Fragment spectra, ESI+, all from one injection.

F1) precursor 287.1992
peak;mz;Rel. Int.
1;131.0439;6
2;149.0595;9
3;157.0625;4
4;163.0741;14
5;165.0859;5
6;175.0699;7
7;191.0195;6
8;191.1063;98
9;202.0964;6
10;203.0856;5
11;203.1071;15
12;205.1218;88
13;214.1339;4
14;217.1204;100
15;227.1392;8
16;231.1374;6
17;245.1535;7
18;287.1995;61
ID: Ion formula C19H27O2+; adduct and structure open. Class: Prenol lipids. Estimated probability 0.99. RT = 6.7 min.
Annotated peaks: 287.1995 C19H27O2+ (precursor); 245.1535 C16H21O2+ loss of C3H6; 231.1374 C15H19O2+ loss of C4H8; 217.1204 C14H17O2+ loss of C5H10; 205.1218 C13H17O2+ loss of C6H10; 203.1071 C13H15O2+ loss of C6H12; 191.1063 C12H15O2+ loss of C7H12; 163.0741 C10H11O2+ loss of C9H16; 149.0595 C9H9O2+ loss of C10H18

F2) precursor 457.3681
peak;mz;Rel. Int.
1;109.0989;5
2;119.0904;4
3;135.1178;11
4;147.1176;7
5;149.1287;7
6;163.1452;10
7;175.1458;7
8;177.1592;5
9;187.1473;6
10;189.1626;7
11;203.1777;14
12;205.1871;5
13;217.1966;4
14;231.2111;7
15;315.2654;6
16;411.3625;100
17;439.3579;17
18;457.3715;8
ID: Likely formula C30H48O3 ([M+H]+, ion C30H49O3+). Estimated probability 0.94. RT = 7.1 min.
Chance of each structure for C30H48O3 [M+H]+: Ursolic acid, CC1CCC2(C(=O)O)CCC3(C)C(=CCC4C5(C)CCC(O)C(C)(C)C5CCC43C)C2C1C, p=14%; CC(C)C1CCC2(C(=O)O)CCC3(C)C(CCC4C5(C)CCC(=O)C(C)(C)C5CCC43C)C12, p=11%; Oleanolic acid, CC1(C)CCC2(C(=O)O)CCC3(C)C(=CCC4C5(C)CCC(O)C(C)(C)C5CCC43C)C2C1, p=8%; Bacosine, C=C(C)C1CCC2(C)CCC3(C(=O)O)C(CCC4C5(C)CCC(O)C(C)(C)C5CCC43C)C12, p=4%; 28-oxoallobetulin, CC1(C)CCC23CCC4(C)C(CCC5C6(C)CCC(O)C(C)(C)C6CCC54C)C2C1OC3=O, p=4%; none of these, p=59%
Annotated peaks: 457.3715 C30H49O3+ (precursor); 439.3579 C30H47O2+ loss of H2O; 411.3625 C29H47O+ loss of CH2O2; 315.2654 C22H35O+ loss of C8H14O2; 231.2111 C17H27+; 203.1777 C15H23+; 189.1626 C14H21+; 187.1473 C14H19+; 147.1176 C11H15+; 135.1178 C10H15+

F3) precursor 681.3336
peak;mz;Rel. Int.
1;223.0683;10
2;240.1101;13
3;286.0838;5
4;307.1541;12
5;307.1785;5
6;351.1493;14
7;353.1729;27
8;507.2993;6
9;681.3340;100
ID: No annotation. RT = 7.3 min

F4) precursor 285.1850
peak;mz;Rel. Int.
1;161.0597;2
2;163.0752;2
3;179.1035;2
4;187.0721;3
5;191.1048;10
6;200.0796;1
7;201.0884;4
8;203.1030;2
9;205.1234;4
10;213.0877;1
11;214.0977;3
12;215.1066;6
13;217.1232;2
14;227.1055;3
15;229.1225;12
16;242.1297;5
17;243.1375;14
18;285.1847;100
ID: Ion formula C19H25O2+; adduct and structure open. Estimated probability 0.99. RT = 6.7 min.
Annotated peaks: 285.1847 C19H25O2+ (precursor); 243.1375 C16H19O2+ loss of C3H6; 229.1225 C15H17O2+ loss of C4H8; 227.1055 C15H15O2+ loss of C4H10; 217.1232 C14H17O2+ loss of C5H8; 215.1066 C14H15O2+ loss of C5H10; 205.1234 C13H17O2+ loss of C6H8; 191.1048 C12H15O2+ loss of C7H10; 163.0752 C10H11O2+ loss of C9H14; 161.0597 C10H9O2+ loss of C9H16

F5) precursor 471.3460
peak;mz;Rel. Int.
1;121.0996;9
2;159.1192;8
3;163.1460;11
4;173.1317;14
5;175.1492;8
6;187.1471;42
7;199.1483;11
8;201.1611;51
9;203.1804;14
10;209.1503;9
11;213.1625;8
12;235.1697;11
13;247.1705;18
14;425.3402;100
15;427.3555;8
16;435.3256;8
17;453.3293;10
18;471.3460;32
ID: Ion formula C30H47O4+; adduct and structure open. Estimated probability 0.99. RT = 6.6 min.
Annotated peaks: 471.3460 C30H47O4+ (precursor); 435.3256 C30H43O2+ loss of 2 H2O; 427.3555 C29H47O2+ loss of CO2; 425.3402 C29H45O2+ loss of CH2O2; 247.1705 C16H23O2+; 235.1697 C15H23O2+; 213.1625 C16H21+; 203.1804 C15H23+; 199.1483 C15H19+; 187.1471 C14H19+; 175.1492 C13H19+; 173.1317 C13H17+; 121.0996 C9H13+

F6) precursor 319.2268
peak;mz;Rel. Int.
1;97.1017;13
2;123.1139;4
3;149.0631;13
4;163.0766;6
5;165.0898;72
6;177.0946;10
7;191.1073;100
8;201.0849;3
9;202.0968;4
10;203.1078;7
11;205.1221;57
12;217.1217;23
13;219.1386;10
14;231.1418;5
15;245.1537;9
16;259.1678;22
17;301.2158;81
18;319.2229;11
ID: Ion formula C20H31O3+; adduct and structure open. Class: Prenol lipids. Estimated probability 1.00. RT = 6.6 min.
Annotated peaks: 319.2229 C20H31O3+ (precursor); 301.2158 C20H29O2+ loss of H2O; 259.1678 C17H23O2+ loss of C3H8O; 245.1537 C16H21O2+ loss of C4H10O; 219.1386 C14H19O2+ loss of C6H12O; 217.1217 C14H17O2+ loss of C6H14O; 205.1221 C13H17O2+ loss of C7H14O; 203.1078 C13H15O2+ loss of C7H16O; 191.1073 C12H15O2+ loss of C8H16O; 165.0898 C10H13O2+ loss of C10H18O; 97.1017 C7H13+

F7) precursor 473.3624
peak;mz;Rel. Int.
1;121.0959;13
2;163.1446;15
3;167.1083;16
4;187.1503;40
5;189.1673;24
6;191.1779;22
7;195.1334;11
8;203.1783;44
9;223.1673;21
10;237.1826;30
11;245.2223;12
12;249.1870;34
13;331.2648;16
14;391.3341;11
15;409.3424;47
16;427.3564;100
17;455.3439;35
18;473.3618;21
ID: Ion formula C30H49O4+; adduct and structure open. Estimated probability 1.00. RT = 6.8 min.
Chance of each structure for C30H48O4 [M+H]+: Maslinic acid, CC1(C)CCC2(C(=O)O)CCC3(C)C(=CCC4C5(C)CC(O)C(O)C(C)(C)C5CCC43C)C2C1, p=7%; alphitolic acid, C=C(C)C1CCC2(C(=O)O)CCC3(C)C(CCC4C5(C)CC(O)C(O)C(C)(C)C5CCC43C)C12, p=4%; none of these, p=89%
Annotated peaks: 473.3618 C30H49O4+ (precursor); 427.3564 C29H47O2+ loss of CH2O2; 409.3424 C29H45O+ loss of CH2O2 + H2O; 391.3341 C29H43+ loss of CH6O4; 331.2648 C22H35O2+ loss of C8H14O2; 237.1826 C15H25O2+; 223.1673 C14H23O2+; 203.1783 C15H23+; 191.1779 C14H23+

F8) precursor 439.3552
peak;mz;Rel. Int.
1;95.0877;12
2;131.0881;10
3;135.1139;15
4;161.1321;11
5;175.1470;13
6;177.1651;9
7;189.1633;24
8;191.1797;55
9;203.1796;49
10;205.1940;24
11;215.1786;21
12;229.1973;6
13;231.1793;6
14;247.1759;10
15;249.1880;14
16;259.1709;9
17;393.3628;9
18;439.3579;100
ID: Ion formula C30H47O2+; adduct and structure open. Estimated probability 0.98. RT = 7.1 min.
Annotated peaks: 439.3579 C30H47O2+ (precursor); 259.1709 C17H23O2+ loss of C13H24; 215.1786 C16H23+; 205.1940 C15H25+; 203.1796 C15H23+; 191.1797 C14H23+; 189.1633 C14H21+; 175.1470 C13H19+; 161.1321 C12H17+

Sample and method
Organism or sample type: Rosmarinus officinalis
MS platform: Maxis II qTOF
Study design: 3D molecular cartography of a rosemary plant, mapping metabolite distribution across plant zones and organs (leaf, stem, flower). Samples were taken from numbered zones of one plant, with solvent blanks included.
Sample: method: Maxis II qTOF; setting: plant zone 5; material: flower
Project: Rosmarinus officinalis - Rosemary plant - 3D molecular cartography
Tags: Rosmary, 3d molecular cartography
